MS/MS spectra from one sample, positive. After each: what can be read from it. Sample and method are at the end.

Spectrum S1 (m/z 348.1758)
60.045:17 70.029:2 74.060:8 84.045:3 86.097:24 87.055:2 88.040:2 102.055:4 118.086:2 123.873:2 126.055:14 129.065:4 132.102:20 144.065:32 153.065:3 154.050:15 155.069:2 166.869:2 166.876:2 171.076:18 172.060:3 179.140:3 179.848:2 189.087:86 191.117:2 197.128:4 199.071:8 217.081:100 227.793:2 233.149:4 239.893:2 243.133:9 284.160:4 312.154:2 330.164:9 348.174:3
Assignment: Fragments: 217.081 C8H13N2O5+, 189.087 C7H13N2O4+, 144.065 C6H10NO3+. Likely formula C14H25N3O7 ([M+H]+, ion C14H26N3O7+). (p = 0.98). It comes off at 5.9 min.
Ranked candidates for C14H25N3O7 [M+H]+: Asp-Thr-Leu, CC(C)CC(NC(=O)C(NC(=O)C(N)CC(=O)O)C(C)O)C(=O)O, p=10% | Asp-Thr-Ile, CCC(C)C(NC(=O)C(NC(=O)C(N)CC(=O)O)C(C)O)C(=O)O, p=8% | not listed, p=82%

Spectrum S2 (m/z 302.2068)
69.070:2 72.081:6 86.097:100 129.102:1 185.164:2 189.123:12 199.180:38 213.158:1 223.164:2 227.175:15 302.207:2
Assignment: Fragment formulas: 199.180 C11H23N2O+, 86.097 C5H12N+. Likely formula C14H27N3O4 ([M+H]+, ion C14H28N3O4+). (p = 0.96). It comes off at 6.0 min.

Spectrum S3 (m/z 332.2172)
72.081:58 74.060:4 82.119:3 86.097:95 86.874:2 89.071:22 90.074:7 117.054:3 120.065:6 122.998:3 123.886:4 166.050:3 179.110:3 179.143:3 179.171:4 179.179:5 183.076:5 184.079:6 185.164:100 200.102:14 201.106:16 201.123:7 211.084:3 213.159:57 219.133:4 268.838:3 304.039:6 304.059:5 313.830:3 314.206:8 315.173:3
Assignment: Assigned ions: 213.159 C11H21N2O2+, 200.102 C8H14N3O3+, 185.164 C10H21N2O+, 89.071 C3H9N2O+, 86.097 C5H12N+, 72.081 C4H10N+. Likely formula C15H29N3O5 ([M+H]+, ion C15H30N3O5+). (p = 0.94). It comes off at 5.9 min.
Ranked candidates for C15H29N3O5 [M+H]+: Leu-Val-Thr, CC(C)CC(N)C(=O)NC(C(=O)NC(C(=O)O)C(C)O)C(C)C, p=8% | Ile-Val-Thr, CCC(C)C(N)C(=O)NC(C(=O)NC(C(=O)O)C(C)O)C(C)C, p=3% | not listed, p=89%

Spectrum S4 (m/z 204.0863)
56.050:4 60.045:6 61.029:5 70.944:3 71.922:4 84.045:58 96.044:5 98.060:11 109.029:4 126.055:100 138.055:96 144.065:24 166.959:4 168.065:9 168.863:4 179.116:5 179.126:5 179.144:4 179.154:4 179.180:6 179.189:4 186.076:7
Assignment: Main product ions: 168.065 C8H10NO3+, 144.065 C6H10NO3+, 138.055 C7H8NO2+, 126.055 C6H8NO2+, 98.060 C5H8NO+, 84.045 C4H6NO+. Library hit: N-acetylglucosamine; C8H15NO6; [M+H-H2O]+; CC(=O)NC1C(O)OC(CO)C(O)C1O. Class: Organooxygen compounds. It comes off at 5.8 min.

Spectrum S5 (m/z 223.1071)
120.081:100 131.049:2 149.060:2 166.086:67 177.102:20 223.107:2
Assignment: Neutral losses: CH2O2 (formic acid (or H2O + CO)) to 177.102. Marker ions: 120.081 phenylalanine immonium. Glycyl-L-phenylalanine, C11H14N2O3, [M+H]+, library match (level 2). SMILES C(=O)(CN)NC(Cc1ccccc1)C(=O)O. Compound class: Carboxylic acids and derivatives. It comes off at 5.8 min.

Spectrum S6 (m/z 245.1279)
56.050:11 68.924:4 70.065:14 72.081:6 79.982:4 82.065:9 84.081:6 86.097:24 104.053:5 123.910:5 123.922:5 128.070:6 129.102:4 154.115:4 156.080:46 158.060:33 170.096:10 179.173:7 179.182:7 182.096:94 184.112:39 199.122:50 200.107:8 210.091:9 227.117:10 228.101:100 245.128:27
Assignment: Main product ions: 228.101 C14H14NO2+, 199.122 C13H15N2+, 182.096 C13H12N+, 156.080 C11H10N+. Ion formula C14H17N2O2+; adduct and structure open. (p = 1.00). It comes off at 6.0 min.

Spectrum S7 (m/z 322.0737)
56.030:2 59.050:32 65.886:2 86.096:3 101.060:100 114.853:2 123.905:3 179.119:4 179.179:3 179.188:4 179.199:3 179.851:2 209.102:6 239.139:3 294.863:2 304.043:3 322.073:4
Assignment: Unknown. It comes off at 6.0 min.

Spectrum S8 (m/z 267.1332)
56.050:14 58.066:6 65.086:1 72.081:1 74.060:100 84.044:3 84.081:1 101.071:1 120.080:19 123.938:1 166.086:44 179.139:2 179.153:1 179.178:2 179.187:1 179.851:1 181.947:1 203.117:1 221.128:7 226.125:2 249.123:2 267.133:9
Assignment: Diagnostic: 120.080 phenylalanine immonium. Neutral formula C13H18N2O4 ([M+H]+); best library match H-Thr-Phe-OH, SMILES CC(O)C(N)C(=O)NC(Cc1ccccc1)C(=O)O. Compound class: Organic acids and derivatives > Carboxylic acids and derivatives. It comes off at 6.0 min.

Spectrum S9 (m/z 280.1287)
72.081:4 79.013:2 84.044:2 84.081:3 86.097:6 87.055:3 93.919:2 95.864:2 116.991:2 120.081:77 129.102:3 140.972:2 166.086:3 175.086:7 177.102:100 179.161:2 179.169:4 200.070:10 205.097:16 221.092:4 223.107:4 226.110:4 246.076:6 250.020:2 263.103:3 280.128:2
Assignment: Fragment formulas: 205.097 C11H13N2O2+, 177.102 C10H13N2O+, 120.081 C8H10N+. Likely formula C13H17N3O4 ([M+H]+, ion C13H18N3O4+). Likely class: Carboxylic acids and derivatives. (p = 0.97). It comes off at 5.8 min.
Ranked candidates for C13H17N3O4 [M+H]+: Gly-Phe-Gly, NCC(=O)NC(Cc1ccccc1)C(=O)NCC(=O)O, p=16% | Gly-Gly-Phe, NCC(=O)NCC(=O)NC(Cc1ccccc1)C(=O)O, p=7% | Phe-Gly-Gly, NC(Cc1ccccc1)C(=O)NCC(=O)NCC(=O)O, p=6% | not listed, p=71%

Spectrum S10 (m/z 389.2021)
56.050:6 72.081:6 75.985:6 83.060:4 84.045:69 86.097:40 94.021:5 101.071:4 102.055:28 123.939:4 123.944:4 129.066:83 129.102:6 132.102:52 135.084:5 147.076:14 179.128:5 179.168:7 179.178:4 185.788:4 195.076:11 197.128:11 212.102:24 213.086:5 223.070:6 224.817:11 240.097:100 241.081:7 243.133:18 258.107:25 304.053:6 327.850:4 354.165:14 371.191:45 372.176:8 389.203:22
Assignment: Fragments: 371.191 C16H27N4O6+, 240.097 C10H14N3O4+, 132.102 C6H14NO2+, 129.066 C5H9N2O2+, 86.097 C5H12N+, 84.045 C4H6NO+. Likely formula C16H28N4O7 ([M+H]+, ion C16H29N4O7+). (p = 0.98). It comes off at 6.0 min.

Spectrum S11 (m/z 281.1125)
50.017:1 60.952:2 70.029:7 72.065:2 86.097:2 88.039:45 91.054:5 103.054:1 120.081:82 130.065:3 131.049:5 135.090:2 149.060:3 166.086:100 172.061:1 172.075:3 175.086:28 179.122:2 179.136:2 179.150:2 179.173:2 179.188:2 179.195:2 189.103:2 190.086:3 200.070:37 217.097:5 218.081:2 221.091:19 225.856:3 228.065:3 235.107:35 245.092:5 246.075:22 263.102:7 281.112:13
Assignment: Fragment formulas: 166.086 C9H12NO2+, 120.081 C8H10N+, 88.039 C3H6NO2+. Putatively Asp-Phe (C13H16N2O5, [M+H]+): NC(CC(=O)O)C(=O)NC(Cc1ccccc1)C(=O)O. Compound class: Organic acids and derivatives > Carboxylic acids and derivatives. It comes off at 6.0 min.

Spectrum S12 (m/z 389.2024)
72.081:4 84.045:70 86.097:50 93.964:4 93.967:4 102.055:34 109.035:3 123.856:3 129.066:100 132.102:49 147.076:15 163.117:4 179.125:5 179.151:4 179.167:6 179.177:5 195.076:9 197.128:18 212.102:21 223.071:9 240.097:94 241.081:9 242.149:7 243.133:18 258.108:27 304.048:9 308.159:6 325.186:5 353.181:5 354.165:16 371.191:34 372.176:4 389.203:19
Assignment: Peaks explained: 371.191 C16H27N4O6+, 240.097 C10H14N3O4+, 132.102 C6H14NO2+, 129.066 C5H9N2O2+, 86.097 C5H12N+, 84.045 C4H6NO+. Likely formula C16H28N4O7 ([M+H]+, ion C16H29N4O7+). (p = 0.99). It comes off at 5.9 min.

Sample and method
Study design: Untargeted comparative metabolomics of C. elegans wild type and hacl-1 alpha-oxidation mutants, including citronellic acid supplementation and cyclopropane-lipid-deficient bacterial diet. These runs are pooled samples used for MS/MS acquisition.
Method: positive ionization, MS/MS, C18 HPLC-HRMS
Run type: pooled QC
Data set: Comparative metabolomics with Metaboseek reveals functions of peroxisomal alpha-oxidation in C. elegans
Keywords: metabolomics, C. elegans, alpha-oxidation, beta-oxidation, peroxisome, comparative
